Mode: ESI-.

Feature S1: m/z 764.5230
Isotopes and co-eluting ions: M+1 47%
strong, 25-100%: [301.218 [C20H29O2-]	283.265 [C18H35O2-]	255.234 [C16H31O2-]	241.218 [C15H29O2-]]
medium, 5-25%: [702.414	480.311 [C23H47NO7P-]	303.233 [C20H31O2-]	283.301 [C19H39O-]	257.229 [C19H29-]	196.037	140.011	78.958	60.937	59.013]
weak, 0-5%: [463.935	216.276	200.858	114.955	108.928	107.130	60.934]
Result: Likely formula C43H76NO8P ([M-H]-, ion C43H75NO8P-). RT = 10.3 min

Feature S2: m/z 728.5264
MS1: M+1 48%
strong, 25-100%: [279.233 [C18H31O2-]	269.249 [C17H33O2-]	267.234 [C17H31O2-]	255.233 [C16H31O2-]]
medium, 5-25%: [281.249 [C18H33O2-]	140.011	78.958]
weak, 0-5%: [728.536	701.540	642.266	531.818	253.219	196.038 [C5H11NO5P-]	60.937]
Result: Level 3: PE 35:2 | C40H76NO8P | [M-H]-. RT = 10.5 min

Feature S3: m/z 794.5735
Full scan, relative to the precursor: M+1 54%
strong, 25-100%: [331.265 [C22H35O2-]	303.233 [C20H31O2-]	283.265 [C18H35O2-]	255.233 [C16H31O2-]]
medium, 5-25%: [305.250 [C20H33O2-]	281.250 [C18H33O2-]	224.070 [C7H15NO5P-]	168.043 [C4H11NO4P-]	78.958]
weak, 0-5%: [701.585	480.316	397.860	288.294	287.278	279.234	277.217	152.995	61.987	60.938	60.935	59.013]
Result: Likely formula C45H82NO8P ([M-H]-, ion C45H81NO8P-). Class: Glycerophospholipids. RT = 10.5 min.
Structure candidates for C45H82NO8P [M-H]-, most likely first: PE-NMe2(16:0/22:4(7Z,10Z,13Z,16Z)), CCCCCC=CCC=CCC=CCC=CCCCCCC(=O)OC(COC(=O)CCCCCCCCCCCCCCC)COP(=O)(O)OCCN(C)C: 0.17 | PE-NMe2(22:4(7Z,10Z,13Z,16Z)/16:0), CCCCCC=CCC=CCC=CCC=CCCCCCC(=O)OCC(COP(=O)(O)OCCN(C)C)OC(=O)CCCCCCCCCCCCCCC: 0.11 | PE-NMe2(20:3(8Z,11Z,14Z)/18:1(9Z)), CCCCCC=CCC=CCC=CCCCCCCC(=O)OCC(COP(=O)(O)OCCN(C)C)OC(=O)CCCCCCCC=CCCCCCCCC: 0.05 | something else: 0.67

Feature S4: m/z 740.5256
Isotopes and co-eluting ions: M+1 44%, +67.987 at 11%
strong, 25-100%: [305.249 [C20H33O2-]	281.249 [C18H33O2-]	279.234 [C18H31O2-]	255.233 [C16H31O2-]]
medium, 5-25%: [288.294	277.218 [C18H29O2-]	140.011 [C2H7NO4P-]	78.958	60.934]
weak, 0-5%: [702.094	701.977	349.279	346.983	283.268	234.811	196.038	115.911]
Result: PE 36:3, C41H76NO8P, [M-H]-; phosphatidylethanolamine by its class-specific fragments. Only the total of carbons and double bonds is known. RT = 10.4 min

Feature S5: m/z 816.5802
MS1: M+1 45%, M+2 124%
strong, 25-100%: [281.250 [C18H33O2-]	279.233 [C18H31O2-]	269.249 [C17H33O2-]	267.233 [C17H31O2-]]
medium, 5-25%: [756.551	722.879	702.097	307.264 [C20H35O2-]	168.043	78.958	60.934]
weak, 0-5%: [363.184 [C20H27O6-]	296.863	288.298]
Result: Best ion formula, uncertain: C44H83NO10P-. RT = 10.2 min

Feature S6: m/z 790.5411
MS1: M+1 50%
strong, 25-100%: [327.233	283.267]
medium, 5-25%: [281.249 [C18H33O2-]	196.038	140.011 [C6H4O4-•]	78.958	60.937]
weak, 0-5%: [702.325	528.033	480.312 [C23H47NO7P-]	412.050	411.264	267.235 [C17H31O2-]	229.195	188.050	95.953	84.893	59.013]
Result: Level 3: PE 18:0_22:6 | C45H78NO8P | [M-H]-. Double-bond positions are not determined. RT = 10.6 min

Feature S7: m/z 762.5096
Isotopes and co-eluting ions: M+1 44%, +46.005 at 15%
strong, 25-100%: [702.568	327.233	283.244 [C21H31-]	255.233 [C16H31O2-]	168.043 [C8H8O4-•]	78.958	61.987]
medium, 5-25%: [701.564	701.303	672.246	452.279 [C21H43NO7P-]	281.864	281.248	248.001	216.902	196.040 [C5H11NO5P-]	140.011 [C2H7NO4P-]	89.987	62.083	60.934	59.013]
Result: [M-H]- of PE 16:0_22:6, C43H74NO8P (rule-based lipid annotation). Chain lengths come from the fragments; sn-positions and double-bond positions are open. RT = 10.1 min

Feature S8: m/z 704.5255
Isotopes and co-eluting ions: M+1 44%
strong, 25-100%: [255.233 [C16H31O2-]	241.218 [C15H29O2-]]
medium, 5-25%: [269.249 [C17H33O2-]	227.202 [C14H27O2-]	168.042]
weak, 0-5%: [704.523 [C38H75NO8P- precursor]	224.069 [C7H15NO5P-]	78.958	60.936]
Result: Likely formula C38H76NO8P ([M-H]-, ion C38H75NO8P-). Class: Glycerophospholipids. RT = 10.1 min.
Structure candidates for C38H76NO8P [M-H]-, most likely first: PE-NMe2(16:0/15:0), CCCCCCCCCCCCCCCC(=O)OCC(COP(=O)(O)OCCN(C)C)OC(=O)CCCCCCCCCCCCCC: 0.13 | something else: 0.87

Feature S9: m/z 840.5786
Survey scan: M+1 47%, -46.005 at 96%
strong, 25-100%: [303.234 [C20H31O2-]	269.249 [C17H33O2-]]
medium, 5-25%: [759.497 [C44H72O8P- loss of C2H11NO2]	702.498	499.944	259.242	78.958	60.936	60.932]
Result: Ion formula C46H83NO10P-; adduct and structure open. Class: Glycerophospholipids. RT = 10.3 min

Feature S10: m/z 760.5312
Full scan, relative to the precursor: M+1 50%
strong, 25-100%: [450.300 [C22H45NO6P-]	327.234 [C22H31O2-]	283.243 [C21H31-]	78.958	59.013]
medium, 5-25%: [701.669	511.039	432.290 [C22H43NO5P-]	407.190	389.246	354.303 [C21H40NO3-]	329.249 [C22H33O2-]	305.946	283.269	253.255 [C17H33O-]	229.193	196.038 [C5H11NO5P-]	156.896	140.011 [C6H4O4-•]	89.024	61.996	60.937	60.934]
Result: Likely formula C44H76NO7P ([M-H]-, ion C44H75NO7P-). Class: Glycerophospholipids. RT = 10.4 min

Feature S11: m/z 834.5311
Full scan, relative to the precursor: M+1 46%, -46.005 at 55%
strong, 25-100%: [283.265 [C18H35O2-]	152.995	78.958]
medium, 5-25%: [437.270	419.258 [C21H40O6P-]	349.277 [C22H37O3-]	327.233 [C22H31O2-]	281.249 [C18H33O2-]	60.933]
weak, 0-5%: [747.496	702.569	610.654	96.969	61.987]
Result: Ion formula C46H77NO10P-; adduct and structure open. Class: Glycerophospholipids. RT = 10.3 min

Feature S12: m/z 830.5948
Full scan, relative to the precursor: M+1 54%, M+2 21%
strong, 25-100%: [281.249 [C18H33O2-]]
weak, 0-5%: [770.570	702.390	506.325	327.233	307.266 [C20H35O2-]	283.263	282.253	279.234	255.235	168.042	96.959	78.958	60.933]
Result: PC 18:1_18:1, C44H84NO8P, [M+HCOO]-; phosphatidylcholine by its class-specific fragments. RT = 10.6 min

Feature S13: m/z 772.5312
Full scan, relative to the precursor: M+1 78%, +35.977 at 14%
strong, 25-100%: [462.300 [C23H45NO6P-]	329.249 [C22H33O2-]	327.235 [C22H31O2-]	285.260 [C21H33-]	283.243 [C21H31-]	196.039 [C5H11NO5P-]	140.011 [C2H7NO4P-]	78.958	60.936	59.013]
medium, 5-25%: [749.591	710.296	701.478	599.148	444.293	281.247	229.197 [C17H25-]	183.005	166.933	109.977]
Result: Likely formula C45H76NO7P ([M-H]-, ion C45H75NO7P-). Class: Glycerophospholipids. RT = 10.1 min

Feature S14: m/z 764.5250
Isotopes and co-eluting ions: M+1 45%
strong, 25-100%: [329.249 [C22H33O2-]	303.235 [C20H31O2-]	301.218 [C20H29O2-]	283.265 [C18H35O2-]	255.233 [C16H31O2-]	140.011	78.958	60.936]
medium, 5-25%: [764.526 [C43H75NO8P- precursor]	702.385	404.024	285.259 [C21H33-]	281.251 [C18H33O2-]	257.227	241.219 [C15H29O2-]	230.840	196.037	168.043 [C4H11NO4P-]	59.013]
Result: Lipid PE 38:5 (C43H76NO8P, [M-H]-); chains and positions are not fixed. RT = 10.5 min

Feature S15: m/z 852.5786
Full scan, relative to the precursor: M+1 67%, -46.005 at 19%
strong, 25-100%: [329.249 [C22H33O2-]	301.219 [C20H29O2-]	255.233 [C16H31O2-]	60.943]
medium, 5-25%: [710.607	710.469	663.411	309.779	303.235 [C20H31O2-]	285.258	283.265 [C18H35O2-]	168.043 [C4H11NO4P-]	78.958]
Result: Ion formula C47H83NO10P-; adduct and structure open. RT = 10.3 min

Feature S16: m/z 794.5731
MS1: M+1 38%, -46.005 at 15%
strong, 25-100%: [303.233 [C20H31O2-]	283.265 [C18H35O2-]	281.249 [C18H33O2-]	255.234 [C16H31O2-]]
medium, 5-25%: [259.244 [C19H31-]	224.070 [C7H15NO5P-]	168.042	78.958	60.937	59.013]
weak, 0-5%: [744.556	644.635	585.780	508.334	379.857	281.284	278.035	151.023	136.948]
Result: Ion formula C45H81NO8P-; adduct and structure open. Class: Glycerophospholipids. RT = 10.7 min

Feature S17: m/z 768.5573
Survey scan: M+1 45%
strong, 25-100%: [305.249 [C20H33O2-]	283.265 [C18H35O2-]	279.233 [C18H31O2-]	277.218 [C18H29O2-]	255.234 [C16H31O2-]]
medium, 5-25%: [281.248 [C18H33O2-]	224.069 [C7H15NO5P-]	168.043	78.958	60.935]
weak, 0-5%: [702.249	702.130	205.128	110.135	100.137	60.938	59.013]
Result: Likely formula C43H80NO8P ([M-H]-, ion C43H79NO8P-). Class: Glycerophospholipids. RT = 10.2 min.
Structure candidates for C43H80NO8P [M-H]-, most likely first: PE-NMe2(16:0/20:3(5Z,8Z,11Z)), CCCCCCCCC=CCC=CCC=CCCCC(=O)OC(COC(=O)CCCCCCCCCCCCCCC)COP(=O)(O)OCCN(C)C: 0.28 | PE-NMe2(20:3(8Z,11Z,14Z)/16:0), CCCCCC=CCC=CCC=CCCCCCCC(=O)OCC(COP(=O)(O)OCCN(C)C)OC(=O)CCCCCCCCCCCCCCC: 0.12 | PE-NMe2(18:3(6Z,9Z,12Z)/18:0), CCCCCC=CCC=CCC=CCCCCC(=O)OCC(COP(=O)(O)OCCN(C)C)OC(=O)CCCCCCCCCCCCCCCCC: 0.04 | something else: 0.56

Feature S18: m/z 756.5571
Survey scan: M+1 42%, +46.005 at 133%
strong, 25-100%: [279.233 [C18H31O2-]	269.249 [C17H33O2-]]
medium, 5-25%: [281.249 [C18H33O2-]	267.234 [C17H31O2-]	215.268	168.043	78.958]
weak, 0-5%: [241.218	224.070]
Result: Likely formula C42H80NO8P ([M-H]-, ion C42H79NO8P-). RT = 10.2 min

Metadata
Organism: Danio rerio
Instrument: Thermo Q Exactive HF-X Orbitrap
Genotype: wild type
Time: 4 weeks
Method: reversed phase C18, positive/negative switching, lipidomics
Material: muscle
This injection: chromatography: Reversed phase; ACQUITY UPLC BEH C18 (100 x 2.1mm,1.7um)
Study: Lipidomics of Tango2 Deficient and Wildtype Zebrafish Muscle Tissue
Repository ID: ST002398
